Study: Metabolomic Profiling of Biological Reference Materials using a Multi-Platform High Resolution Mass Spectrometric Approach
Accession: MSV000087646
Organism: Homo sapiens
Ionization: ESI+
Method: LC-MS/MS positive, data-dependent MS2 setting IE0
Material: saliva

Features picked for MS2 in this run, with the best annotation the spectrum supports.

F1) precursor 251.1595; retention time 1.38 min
[72.081, 64] C4H10N+ (loss of C6H13NO5);
[89.107, 6] C4H13N2+ (loss of C6H10O5);
[92.118, 4];
[168.016, 5];
[198.112, 27] C10H16NO3+ (loss of 2 H2O + NH3);
[215.138, 38] C10H19N2O3+ (loss of 2 H2O);
[216.123, 32] C10H18NO4+ (loss of H2O + NH3);
[233.149, 24] C10H21N2O4+ (loss of H2O);
[234.133, 12] C10H20NO5+ (loss of NH3);
[251.160, 100] C10H23N2O5+ (precursor)
What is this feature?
C10H23N2O5+; most likely C10H22N2O5 as [M+H]+. No structure assigned. Likely class: Organooxygen compounds. (p = 0.98).
Ranked candidates for C10H22N2O5 [M+H]+: NCCCCNCC(=O)C(O)C(O)C(O)CO (in silico) 0.05; NCCCCNC1C(O)OC(CO)C(O)C1O (in silico) 0.04; NCCCCNCC1(O)OC(CO)C(O)C1O (in silico) 0.04; NCCCCNC(C=O)C(O)C(O)C(O)CO (in silico) 0.03; none of these 0.84

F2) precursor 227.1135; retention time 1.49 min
[110.071, 100] C5H8N3+ (loss of C4H7NO3);
[124.087, 2];
[138.066, 8] C6H8N3O+ (loss of C3H7NO2);
[156.077, 10] C6H10N3O2+ (loss of C3H5NO);
[181.108, 8] C8H13N4O+ (loss of CH2O2);
[209.103, 21] C9H13N4O2+ (loss of H2O);
[210.087, 3];
[227.114, 44] C9H15N4O3+ (precursor)
What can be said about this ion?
Composition C9H15N4O3+; not identified further. Likely class: Carboxylic acids and derivatives. (p = 1.00)

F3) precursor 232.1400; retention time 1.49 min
[60.056, 7];
[70.065, 9] C4H8N+ (loss of C4H10N4O3);
[88.039, 4] C3H6NO2+ (loss of C5H12N4O);
[100.050, 6] C3H6N3O+ (loss of C5H12N2O2);
[116.070, 3] C5H10NO2+ (loss of C3H8N4O);
[134.044, 6];
[158.093, 6] C6H12N3O2+ (loss of C2H6N2O);
[172.107, 5] C7H14N3O2+ (loss of CH4N2O);
[173.093, 11] C7H13N2O3+ (loss of CH5N3);
[174.128, 6];
[175.119, 5] C6H15N4O2+ (loss of C2H3NO);
[198.088, 4];
[215.113, 14] C8H15N4O3+ (loss of NH3);
[232.140, 100] C8H18N5O3+ (precursor)
Which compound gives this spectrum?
C8H18N5O3+; most likely C8H17N5O3 as [M+H]+. No structure assigned. Likely class: Carboxylic acids and derivatives. (p = 0.94).
Ranked candidates for C8H17N5O3 [M+H]+: Gly-Arg, N=C(N)NCCCC(NC(=O)CN)C(=O)O 0.44; Arginylglycine, N=C(N)NCCCC(N)C(=O)NCC(=O)O 0.05; none of these 0.51

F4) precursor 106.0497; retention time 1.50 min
[60.045, 100] C2H6NO+ (loss of CH2O2);
[70.065, 20];
[88.039, 15] C3H6NO2+ (loss of H2O);
[88.076, 28];
[106.050, 5] C3H8NO3+ (precursor)
Which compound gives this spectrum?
Composition C3H8NO3+; not identified further. Likely class: Carboxylic acids and derivatives. Possibly formed in the source. (p = 1.00)

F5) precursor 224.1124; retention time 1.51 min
[62.060, 5] C2H8NO+ (loss of C6H10O5);
[74.060, 9] C3H8NO+ (loss of C5H10O5);
[86.060, 11] C4H8NO+ (loss of C4H10O5);
[97.028, 3] C5H5O2+ (loss of C3H13NO4);
[126.022, 2];
[128.070, 4] C6H10NO2+ (loss of C2H8O4);
[140.071, 5] C7H10NO2+ (loss of CH8O4);
[158.081, 14] C7H12NO3+ (loss of CH6O3);
[170.081, 6] C8H12NO3+ (loss of 3 H2O);
[188.092, 40] C8H14NO4+ (loss of 2 H2O);
[206.102, 100] C8H16NO5+ (loss of H2O);
[224.112, 18] C8H18NO6+ (precursor)
Identity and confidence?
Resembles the [M+H]+ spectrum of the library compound (O=CC(NCC(O)CO)C(O)C(O)C(O)CO, m/z 254.1234); the precursor differs by -CH2O. Likely C8H17NO6, observed as [M+H]+. Treat the relationship as a lead only.

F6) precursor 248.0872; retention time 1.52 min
[70.029, 6] C3H4NO+ (loss of C5H10N2O5);
[87.055, 18] C3H7N2O+ (loss of C5H7NO5);
[88.039, 63] C3H6NO2+ (loss of C5H8N2O4);
[133.061, 100] C4H9N2O3+ (loss of C4H5NO3);
[171.040, 22] C6H7N2O4+ (loss of C2H7NO2);
[185.056, 36] C7H9N2O4+ (loss of CH5NO2);
[188.067, 19] C6H10N3O4+ (loss of C2H4O2);
[195.040, 6] C8H7N2O4+ (loss of 2 H2O + NH3);
[196.024, 13];
[203.067, 8] C7H11N2O5+ (loss of CH3NO);
[213.050, 50] C8H9N2O5+ (loss of H2O + NH3);
[230.077, 17] C8H12N3O5+ (loss of H2O);
[231.061, 72] C8H11N2O6+ (loss of NH3);
[248.087, 17] C8H14N3O6+ (precursor)
Which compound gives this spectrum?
Composition C8H14N3O6+; not identified further. Likely class: Carboxylic acids and derivatives. (p = 1.00)

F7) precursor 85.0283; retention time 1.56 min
[53.002, 1];
[55.018, 5] C3H3O+ (loss of CH2O);
[56.050, 1];
[56.965, 6];
[57.034, 22] C3H5O+ (loss of CO);
[57.053, 4];
[57.070, 1];
[67.054, 2];
[71.952, 2];
[85.028, 100] C4H5O2+ (precursor)
Identity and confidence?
Composition C4H5O2+; not identified further. Possibly formed in the source. (p = 0.99)

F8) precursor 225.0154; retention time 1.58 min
[78.925, 3];
[97.028, 14] C5H5O2+ (loss of CH5O5P);
[98.984, 100] H4O4P+ (loss of C6H6O3);
[100.113, 3];
[116.995, 7];
[127.039, 8] C6H7O3+ (loss of H3PO4);
[142.124, 3];
[182.977, 4];
[200.046, 3];
[205.222, 3];
[209.029, 5]
Best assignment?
Composition C6H10O7P+; not identified further. (p = 0.97)

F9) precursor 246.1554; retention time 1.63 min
[60.056, 3];
[70.065, 4] C4H8N+ (loss of C5H12N4O3);
[112.087, 2] C5H10N3+ (loss of C4H10N2O3);
[114.066, 8] C4H8N3O+ (loss of C5H12N2O2);
[115.087, 2] C5H11N2O+ (loss of C4H9N3O2);
[116.071, 3] C5H10NO2+ (loss of C4H10N4O);
[158.092, 8] C6H12N3O2+ (loss of C3H8N2O);
[175.119, 21] C6H15N4O2+ (loss of C3H5NO);
[186.123, 2] C8H16N3O2+ (loss of CH4N2O);
[187.107, 3] C8H15N2O3+ (loss of CH5N3);
[211.119, 3] C9H15N4O2+ (loss of H2O + NH3);
[228.146, 1] C9H18N5O2+ (loss of H2O);
[229.129, 10] C9H17N4O3+ (loss of NH3);
[246.156, 100] C9H20N5O3+ (precursor)
Best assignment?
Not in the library, but it fragments like C4:0 N-Acyl Arginine (CCCC(=O)NC(CCCN=C(N)N)C(=O)O) offset by +0.9952 = +N -CH. Likely C9H19N5O3, observed as [M+H]+. The formula is firmer than the structure.

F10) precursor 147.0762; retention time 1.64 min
[57.034, 9] C3H5O+ (loss of C2H6N2O2);
[69.034, 82] C4H5O+ (loss of CH6N2O2);
[71.049, 10] C4H7O+ (loss of CH4N2O2);
[83.049, 29];
[84.044, 93] C4H6NO+ (loss of CH5NO2);
[84.081, 14];
[85.028, 28] C4H5O2+ (loss of CH6N2O);
[100.076, 8];
[101.079, 25];
[111.044, 14];
[128.951, 14];
[130.050, 100] C5H8NO3+ (loss of NH3);
[130.086, 14];
[147.076, 12] C5H11N2O3+ (precursor)
Best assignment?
Composition C5H11N2O3+; not identified further. Possibly formed in the source. (p = 1.00)

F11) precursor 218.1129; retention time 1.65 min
[84.044, 6] C4H6NO+ (loss of C4H10N2O3);
[89.071, 15] C3H9N2O+ (loss of C5H7NO3);
[101.071, 3] C4H9N2O+ (loss of C4H7NO3);
[130.050, 40] C5H8NO3+ (*C(CCC(N)=O)C(=O)O);
[147.076, 100] C5H11N2O3+ (loss of C3H5NO);
[155.081, 2];
[166.050, 3];
[173.092, 2] C7H13N2O3+ (loss of CH3NO);
[183.076, 7] C8H11N2O3+ (loss of H2O + NH3);
[184.060, 19];
[200.103, 4];
[201.087, 28] C8H13N2O4+ (loss of NH3);
[218.113, 24] C8H16N3O4+ (precursor)
Annotation?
C8H15N3O4, seen as [M+H]+. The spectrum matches Alanyl-l-glutamine, CC(N)C(=O)NC(CCC(N)=O)C(=O)O (MSI level 2). Belongs to Organic acids and derivatives > Carboxylic acids and derivatives.

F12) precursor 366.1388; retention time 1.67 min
[60.045, 13] C2H6NO+;
[84.044, 11] C4H6NO+;
[85.028, 7] C4H5O2+;
[91.039, 8] C3H7O3+;
[96.044, 6] C5H6NO+;
[97.028, 6] C5H5O2+;
[126.055, 100] C6H8NO2+;
[127.039, 5] C6H7O3+;
[138.055, 35] C7H8NO2+;
[144.065, 39] C6H10NO3+;
[168.065, 22] C8H10NO3+ (loss of C6H14O7);
[186.076, 89] C8H12NO4+ (loss of C6H12O6);
[204.086, 86] C8H14NO5+ (loss of C6H10O5);
[366.142, 20] C14H24NO10+ (precursor)
Annotation?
Composition C14H24NO10+; not identified further. Likely class: Organooxygen compounds. (p = 1.00)

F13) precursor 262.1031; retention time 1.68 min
[83.060, 14] C4H7N2+ (loss of C5H9NO6);
[84.044, 26] C4H6NO+ (loss of C5H10N2O5);
[88.039, 5] C3H6NO2+ (loss of C6H10N2O4);
[101.071, 14] C4H9N2O+ (loss of C5H7NO5);
[130.050, 5] C5H8NO3+ (loss of C4H8N2O3);
[133.061, 4] C4H9N2O3+ (loss of C5H7NO3);
[134.045, 69] C4H8NO4+ (loss of C5H8N2O2);
[181.060, 4] C8H9N2O3+ (loss of CH7NO3);
[199.071, 6] C8H11N2O4+ (loss of CH5NO2);
[227.066, 20] C9H11N2O5+ (loss of H2O + NH3);
[244.092, 100] C9H14N3O5+ (loss of H2O);
[244.115, 6];
[245.076, 68] C9H13N2O6+ (loss of NH3);
[262.103, 8] C9H16N3O6+ (precursor)
Identity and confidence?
C9H16N3O6+; most likely C9H15N3O6 as [M+H]+. No structure assigned. Likely class: Carboxylic acids and derivatives. (p = 0.97).
Ranked candidates for C9H15N3O6 [M+H]+: Gln-Asp, NC(=O)CCC(N)C(=O)NC(CC(=O)O)C(=O)O 0.51; aspartylglutamine, NC(=O)CCC(NC(=O)C(N)CC(=O)O)C(=O)O 0.04; glu-asn, NC(=O)CC(NC(=O)C(N)CCC(=O)O)C(=O)O 0.03; none of these 0.42

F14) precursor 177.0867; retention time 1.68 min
[60.045, 100] C2H6NO+ (loss of C4H7NO3);
[90.055, 14] C3H8NO2+ (loss of C3H5NO2);
[131.081, 8] C5H11N2O2+ (loss of CH2O2);
[159.076, 7] C6H11N2O3+ (loss of H2O);
[177.087, 12] C6H13N2O4+ (precursor)
Identity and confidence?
Composition C6H13N2O4+; not identified further. Likely class: Carboxylic acids and derivatives. (p = 1.00)

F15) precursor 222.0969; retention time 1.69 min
[60.045, 6] C2H6NO+ (loss of C6H10O5);
[84.044, 18] C4H6NO+ (loss of C4H10O5);
[96.044, 4] C5H6NO+ (loss of C3H10O5);
[97.028, 3] C5H5O2+ (loss of C3H11NO4);
[98.060, 7] C5H8NO+ (loss of C3H8O5);
[126.055, 96] C6H8NO2+ (loss of C2H8O4);
[127.039, 4] C6H7O3+ (loss of C2H9NO3);
[138.055, 100] C7H8NO2+ (loss of CH8O4);
[144.066, 39] C6H10NO3+ (loss of C2H6O3);
[168.065, 32] C8H10NO3+ (loss of 3 H2O);
[186.076, 31] C8H12NO4+ (loss of 2 H2O);
[197.048, 2];
[204.087, 25] C8H14NO5+ (loss of H2O);
[222.096, 6] C8H16NO6+ (precursor)
What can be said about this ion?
Level 2: N-acetylglucosamine | C8H15NO6 | [M+H]+ | CC(=O)NC1C(O)OC(CO)C(O)C1O Alternative with the same formula: N-Acetyl-D-Mannosamine (CC(=O)NC(C=O)C(O)C(O)C(O)CO). Compound class: Organooxygen compounds.

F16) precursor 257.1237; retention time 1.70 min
[57.070, 3] C4H9+;
[71.086, 1] C5H11+ (loss of C5H6N4O4);
[81.033, 2] C5H5O+ (loss of C5H12N4O3);
[83.060, 30] C4H7N2+ (loss of C6H10N2O4);
[128.082, 4] C5H10N3O+ (loss of C5H7NO3);
[129.066, 14] C5H9N2O2+ (loss of C5H8N2O2);
[130.049, 1] C5H8NO3+ (loss of C5H9N3O);
[147.076, 4] C5H11N2O3+ (loss of C5H6N2O);
[211.119, 7] C9H15N4O2+ (loss of CH2O2);
[212.103, 3] C9H14N3O3+ (loss of CH3NO);
[239.114, 2] C10H15N4O3+ (loss of H2O);
[240.073, 1];
[240.097, 26] C10H14N3O4+ (loss of NH3);
[257.124, 100] C10H17N4O4+ (precursor)
Best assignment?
C10H17N4O4+; most likely C10H16N4O4 as [M+H]+. No structure assigned. Likely class: Carboxylic acids and derivatives. (p = 0.96).
Ranked candidates for C10H16N4O4 [M+H]+: NC(=O)CCC(NC(=O)C1CCC(N)=N1)C(=O)O (in silico) 0.13; none of these 0.87

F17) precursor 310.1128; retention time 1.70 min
[112.039, 33] C5H6NO2+ (loss of C6H14O7);
[121.028, 39] C7H5O2+ (loss of C4H15NO7);
[130.050, 26] C5H8NO3+ (loss of C6H12O6);
[154.050, 22] C7H8NO3+ (loss of C4H12O6);
[167.034, 70] C8H7O4+ (loss of C3H13NO5);
[172.060, 30] C7H10NO4+ (loss of C4H10O5);
[179.034, 24] C9H7O4+ (loss of C2H13NO5);
[196.061, 27] C9H10NO4+ (loss of C2H10O5);
[197.044, 46] C9H9O5+ (loss of C2H11NO4);
[214.071, 24] C9H12NO5+ (loss of C2H8O4);
[232.081, 37] C9H14NO6+ (loss of C2H6O3);
[250.092, 23] C9H16NO7+ (loss of C2H4O2);
[274.092, 100] C11H16NO7+ (loss of 2 H2O);
[292.102, 37] C11H18NO8+ (loss of H2O)
What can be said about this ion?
[M+H]+, C11H19NO9, CC(=O)NC1C(O)CC(O)(C(=O)O)OC1C(O)C(O)CO, N-acetylneuraminate [level 2] Alternative with the same formula: Aceneuramic acid (CC(=O)NC(C(O)CC(=O)C(=O)O)C(O)C(O)C(O)CO).

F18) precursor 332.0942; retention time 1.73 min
[143.031, 4] C4H8NaO4+ (loss of C7H11NO5);
[176.032, 5];
[210.073, 4] C8H13NNaO4+ (loss of C3H6O5);
[211.057, 6] C8H12NaO5+ (loss of C3H7NO4);
[226.068, 7] C8H13NNaO5+ (loss of C3H6O4);
[228.084, 3] C8H15NNaO5+ (loss of C3H4O4);
[244.079, 4] C8H15NNaO6+ (loss of C3H4O3);
[252.084, 5] C10H15NNaO5+ (loss of CH4O4);
[254.063, 4] C9H13NNaO6+ (loss of C2H6O3);
[270.094, 4] C10H17NNaO6+ (loss of CH2O3);
[272.074, 13] C9H15NNaO7+ (loss of C2H4O2);
[296.074, 12];
[314.084, 100] C11H17NNaO8+ (loss of H2O);
[332.095, 86] C11H19NNaO9+ (precursor)
Annotation?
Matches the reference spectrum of N-acetylneuraminate. Formula C11H19NO9, ion [M+Na]+, structure CC(=O)NC1C(O)CC(O)(C(=O)O)OC1C(O)C(O)CO. Compound class: Organic oxygen compounds > Organooxygen compounds.

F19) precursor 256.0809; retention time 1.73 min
[60.045, 8] C2H6NO+ (loss of C9H8O5);
[120.044, 6] C7H6NO+ (loss of C4H8O5);
[121.028, 100] C7H5O2+ (loss of C4H9NO4);
[150.055, 14] C8H8NO2+ (loss of C3H6O4);
[151.039, 16] C8H7O3+ (loss of C3H7NO3);
[166.050, 24] C8H8NO3+ (loss of C3H6O3);
[167.034, 30] C8H7O4+ (loss of C3H7NO2);
[168.065, 7] C8H10NO3+ (loss of C3H4O3);
[178.050, 11] C9H8NO3+ (loss of C2H6O3);
[179.034, 16] C9H7O4+ (loss of C2H7NO2);
[196.060, 21] C9H10NO4+ (loss of C2H4O2);
[197.044, 37] C9H9O5+ (loss of C2H5NO);
[214.071, 12] C9H12NO5+ (loss of C2H2O);
[256.081, 18] C11H14NO6+ (precursor)
Identity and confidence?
Composition C11H14NO6+; not identified further. (p = 1.00)

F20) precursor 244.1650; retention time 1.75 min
[70.065, 6] C4H8N+ (loss of C7H14N2O3);
[84.081, 100] C5H10N+ (loss of C6H12N2O3);
[101.107, 26] C5H13N2+ (loss of C6H9NO3);
[116.070, 11] C5H10NO2+ (loss of C6H12N2O);
[129.102, 25] C6H13N2O+ (loss of C5H9NO2);
[130.086, 2] C6H12NO2+ (loss of C5H10N2O);
[147.113, 17] C6H15N2O2+ (loss of C5H7NO);
[209.128, 8] C11H17N2O2+ (loss of H2O + NH3);
[226.155, 14] C11H20N3O2+ (loss of H2O);
[227.139, 16] C11H19N2O3+ (loss of NH3);
[244.165, 81] C11H22N3O3+ (precursor)
What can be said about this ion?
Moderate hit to Lysylproline, NCCCCC(N)C(=O)N1CCCC1C(=O)O; C11H21N3O3 as [M+H]+. The formula is firmer than the structure.

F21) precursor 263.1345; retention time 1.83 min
[60.045, 39] C2H6NO+;
[70.065, 8] C4H8N+ (loss of C5H11N3O5);
[84.044, 5] C4H6NO+ (loss of C5H13N3O4);
[113.071, 4] C5H9N2O+ (loss of C4H10N2O4);
[115.087, 6] C5H11N2O+ (loss of C4H8N2O4);
[134.045, 8] C4H8NO4+ (loss of C5H11N3O);
[159.076, 18] C6H11N2O3+ (loss of C3H8N2O2);
[200.103, 10] C8H14N3O3+ (loss of CH5NO2);
[202.119, 5] C8H16N3O3+ (loss of CH3NO2);
[220.128, 4] C8H18N3O4+ (loss of HNCO);
[228.098, 12] C9H14N3O4+ (loss of H2O + NH3);
[245.078, 4];
[246.108, 100] C9H16N3O5+ (loss of NH3);
[263.135, 6] C9H19N4O5+ (precursor)
Which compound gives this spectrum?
C9H19N4O5+; most likely C9H18N4O5 as [M+H]+. No structure assigned. (p = 1.00).
Ranked candidates for C9H18N4O5 [M+H]+: NC(=O)NCCCC(NC(=O)C(N)CO)C(=O)O (in silico) 0.23; none of these 0.77

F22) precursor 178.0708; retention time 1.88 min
[74.024, 19] C2H4NO2+ (loss of C4H8O3);
[86.060, 14] C4H8NO+ (loss of C2H4O4);
[88.021, 13];
[92.081, 4];
[96.044, 28] C5H6NO+ (loss of CH6O4);
[97.028, 5] C5H5O2+ (loss of CH7NO3);
[114.055, 83] C5H8NO2+ (loss of CH2O2 + H2O);
[132.065, 100] C5H10NO3+ (loss of CH2O2);
[142.050, 26] C6H8NO3+ (loss of 2 H2O);
[160.060, 25] C6H10NO4+ (loss of H2O);
[172.952, 4];
[178.071, 40] C6H12NO5+ (precursor)
Best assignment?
Composition C6H12NO5+; not identified further. Likely class: Carboxylic acids and derivatives. (p = 1.00)

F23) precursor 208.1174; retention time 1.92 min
[61.980, 3];
[62.060, 3];
[72.044, 3];
[74.060, 7] C3H8NO+ (loss of C5H10O4);
[84.044, 18] C4H6NO+ (loss of C4H12O4);
[86.060, 10] C4H8NO+ (loss of C4H10O4);
[98.060, 10] C5H8NO+ (loss of C3H10O4);
[116.071, 3];
[126.091, 4] C7H12NO+ (loss of CH6O4);
[128.071, 30] C6H10NO2+ (loss of C2H8O3);
[154.086, 6] C8H12NO2+ (loss of 3 H2O);
[172.097, 46] C8H14NO3+ (loss of 2 H2O);
[190.107, 100] C8H16NO4+ (loss of H2O);
[208.118, 10] C8H18NO5+ (precursor)
Which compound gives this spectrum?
C8H18NO5+; most likely C8H17NO5 as [M+H]+. No structure assigned. (p = 0.99)

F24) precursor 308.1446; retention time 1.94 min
[74.060, 25] C3H8NO+;
[112.075, 7] C6H10NO+ (loss of C5H12N2O6);
[130.086, 51] C6H12NO2+ (loss of C5H10N2O5);
[157.097, 24] C7H13N2O2+ (loss of C4H9NO5);
[159.076, 11] C6H11N2O3+ (loss of C5H11NO4);
[171.076, 11] C7H11N2O3+ (loss of C4H11NO4);
[175.108, 100] C7H15N2O3+ (loss of C4H7NO4);
[185.092, 10] C8H13N2O3+ (loss of C3H9NO4);
[189.086, 8] C7H13N2O4+ (loss of C4H9NO3);
[203.102, 91] C8H15N2O4+ (loss of C3H7NO3);
[207.098, 23] C7H15N2O5+ (loss of C4H7NO2);
[246.108, 40] C9H16N3O5+ (loss of C2H6O2);
[272.122, 22];
[290.134, 11] C11H20N3O6+ (loss of H2O)
Annotation?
C11H22N3O7+; most likely C11H21N3O7 as [M+H]+. No structure assigned. (p = 1.00).
Ranked candidates for C11H21N3O7 [M+H]+: Thr-Thr-Ser, CC(O)C(N)C(=O)NC(C(=O)NC(CO)C(=O)O)C(C)O 0.45; none of these 0.55

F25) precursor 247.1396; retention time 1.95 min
[70.065, 23] C4H8N+ (loss of C5H11N3O4);
[71.068, 7];
[113.071, 8] C5H9N2O+ (loss of C4H10N2O3);
[115.086, 16] C5H11N2O+ (loss of C4H8N2O3);
[116.070, 14] C5H10NO2+ (loss of C4H9N3O2);
[132.077, 8];
[133.097, 10] C5H13N2O2+ (loss of C4H6N2O2);
[158.092, 10];
[159.076, 27] C6H11N2O3+ (loss of C3H8N2O);
[184.108, 18] C8H14N3O2+ (loss of CH5NO2);
[212.105, 8];
[213.087, 8];
[230.113, 100] C9H16N3O4+ (loss of NH3);
[247.139, 72] C9H19N4O4+ (precursor)
What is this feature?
Level 3: related to the [M+H]+ ion of Citrulline, NC(=O)NCCCC(N)C(=O)O, with +C3H5NO (+71.0371 Da). Likely C9H18N4O4, observed as [M+H]+. Treat the relationship as a lead only.

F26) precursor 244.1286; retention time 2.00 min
[70.065, 100] C4H8N+ (loss of C6H10N2O4);
[84.081, 40] C5H10N+ (loss of C5H8N2O4);
[101.107, 11] C5H13N2+ (loss of C5H5NO4);
[115.086, 2];
[116.070, 5] C5H10NO2+ (loss of C5H8N2O2);
[129.102, 10] C6H13N2O+ (loss of C4H5NO3);
[130.050, 12] C5H8NO3+ (loss of C5H10N2O);
[147.076, 75] C5H11N2O3+ (loss of C5H7NO);
[147.112, 7] C6H15N2O2+ (loss of C4H3NO2);
[209.128, 2];
[226.155, 6];
[227.103, 15] C10H15N2O4+ (loss of NH3);
[227.138, 7];
[244.129, 95] C10H18N3O4+ (precursor)
What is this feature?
Composition C10H18N3O4+; not identified further. (p = 1.00)

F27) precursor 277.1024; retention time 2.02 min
[74.060, 9] C3H8NO+;
[84.044, 95] C4H6NO+ (loss of C6H11NO6);
[102.055, 20] C4H8NO2+ (loss of C6H9NO5);
[127.078, 4];
[130.050, 51] C5H8NO3+ (loss of C5H9NO4);
[148.060, 43] C5H10NO4+ (loss of C5H7NO3);
[195.076, 16] C9H11N2O3+ (loss of CH6O4);
[213.087, 14] C9H13N2O4+ (loss of CH2O2 + H2O);
[223.071, 7] C10H11N2O4+ (loss of 3 H2O);
[235.171, 5];
[241.082, 100] C10H13N2O5+ (loss of 2 H2O);
[259.091, 89] C10H15N2O6+ (loss of H2O);
[259.114, 9];
[260.123, 28]
What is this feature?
C10H17N2O7+; most likely C10H16N2O7 as [M+H]+. No structure assigned. Likely class: Carboxylic acids and derivatives. (p = 0.92).
Ranked candidates for C10H16N2O7 [M+H]+: Glu-glu, NC(CCC(=O)O)C(=O)NC(CCC(=O)O)C(=O)O 0.19; .gamma.-Glutamyl-L-glutamic Acid, NC(CCC(=O)NC(CCC(=O)O)C(=O)O)C(=O)O 0.04; none of these 0.77

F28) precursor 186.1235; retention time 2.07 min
[84.081, 7] C5H10N+ (loss of C3H6N2O2);
[126.055, 3];
[129.102, 100] C6H13N2O+ (loss of C2H3NO);
[138.055, 3];
[139.087, 3];
[141.102, 3];
[144.065, 2];
[169.097, 7] C8H13N2O2+ (loss of NH3);
[186.124, 24] C8H16N3O2+ (precursor)
What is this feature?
Composition C8H16N3O2+; not identified further. Likely class: Carboxylic acids and derivatives. (p = 0.99)

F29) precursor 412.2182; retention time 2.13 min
[70.065, 36] C4H8N+;
[84.081, 49] C5H10N+;
[129.102, 42] C6H13N2O+;
[186.123, 26] C8H16N3O2+;
[195.113, 6] C10H15N2O2+;
[199.108, 16] C9H15N2O3+;
[227.102, 100] C10H15N2O4+ (loss of C8H15N3O2);
[286.138, 5];
[297.155, 8] C13H21N4O4+ (loss of C5H9NO2);
[355.197, 5] C16H27N4O5+ (loss of C2H3NO);
[365.182, 5] C17H25N4O5+ (loss of CH5NO);
[383.191, 28] C17H27N4O6+ (loss of CH3N);
[395.192, 33] C18H27N4O6+ (loss of NH3);
[412.219, 42] C18H30N5O6+ (precursor)
Best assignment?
C18H30N5O6+; most likely C18H29N5O6 as [M+H]+. No structure assigned. (p = 0.99).
Ranked candidates for C18H29N5O6 [M+H]+: NCCCCC1NC(=O)CNC(=O)C(CCC(=O)O)NC(=O)C2CCCN2C1=O (in silico) 0.17; none of these 0.83

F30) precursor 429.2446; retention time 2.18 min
[70.065, 8] C4H8N+;
[129.102, 7] C6H13N2O+;
[147.076, 12] C5H11N2O3+;
[186.124, 3];
[227.102, 4];
[244.129, 100] C10H18N3O4+ (loss of C8H15N3O2);
[429.245, 27] C18H33N6O6+ (precursor)
Which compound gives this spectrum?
C18H33N6O6+; most likely C18H32N6O6 as [M+H]+. No structure assigned. Likely class: Polypeptides. (p = 0.99).
Ranked candidates for C18H32N6O6 [M+H]+: NCCCCC(NC(=O)CN)C(=O)N1CCCC1C(=O)NC(CCC(N)=O)C(=O)O (in silico) 0.20; none of these 0.80

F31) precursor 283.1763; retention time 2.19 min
[70.065, 43] C4H8N+;
[84.081, 33] C5H10N+ (loss of C8H13N3O3);
[129.102, 3] C6H13N2O+ (loss of C7H10N2O2);
[168.113, 3] C8H14N3O+ (loss of C5H9NO2);
[169.097, 4] C8H13N2O2+ (loss of C5H10N2O);
[181.133, 30] C10H17N2O+ (loss of C3H6N2O2);
[186.124, 7] C8H16N3O2+ (loss of C5H7NO);
[234.098, 3];
[236.139, 3] C12H18N3O2+ (loss of CH5NO);
[254.149, 61] C12H20N3O3+ (loss of CH3N);
[255.180, 3];
[265.166, 23] C13H21N4O2+ (loss of H2O);
[266.149, 41] C13H20N3O3+ (loss of NH3);
[283.176, 100] C13H23N4O3+ (precursor)
Identity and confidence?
Composition C13H23N4O3+; not identified further. Likely class: Carboxylic acids and derivatives. (p = 0.99).
Ranked candidates for C13H22N4O3 [M+H]+: NCCCCC1NC(=O)C2CCCN2C(=O)CNC1=O (in silico) 0.08; NCCCCC1NC(=O)CNC(=O)C2CCCN2C1=O (in silico) 0.03; none of these 0.89

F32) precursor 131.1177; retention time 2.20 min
[72.044, 11] C3H6NO+ (loss of C3H9N);
[72.081, 42] C4H10N+ (*CCCCN);
[114.091, 100] C6H12NO+ (loss of NH3);
[125.961, 2];
[131.118, 30] C6H15N2O+ (precursor)
Which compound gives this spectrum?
Best structure, with high confidence: N-acetylputrescine, CC(=O)NCCCCN (C6H14N2O, [M+H]+). Likely class: Carboximidic acids and derivatives. (p = 1.00).
Ranked candidates for C6H14N2O [M+H]+: N-acetylputrescine, CC(=O)NCCCCN 1.00; none of these 0.00

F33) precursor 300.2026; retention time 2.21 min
[70.065, 8] C4H8N+;
[84.081, 2];
[115.086, 100] C5H11N2O+ (loss of C8H15N3O2);
[129.102, 34] C6H13N2O+ (loss of C7H13N3O2);
[169.097, 4];
[186.123, 34] C8H16N3O2+ (loss of C5H10N2O);
[300.203, 17] C13H26N5O3+ (precursor)
Which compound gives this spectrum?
C13H26N5O3+; most likely C13H25N5O3 as [M+H]+. No structure assigned. (p = 0.98).
Ranked candidates for C13H25N5O3 [M+H]+: NCCCCC(NC(=O)CN)C(=O)N1CCCC1C(N)=O (in silico) 0.20; none of these 0.80
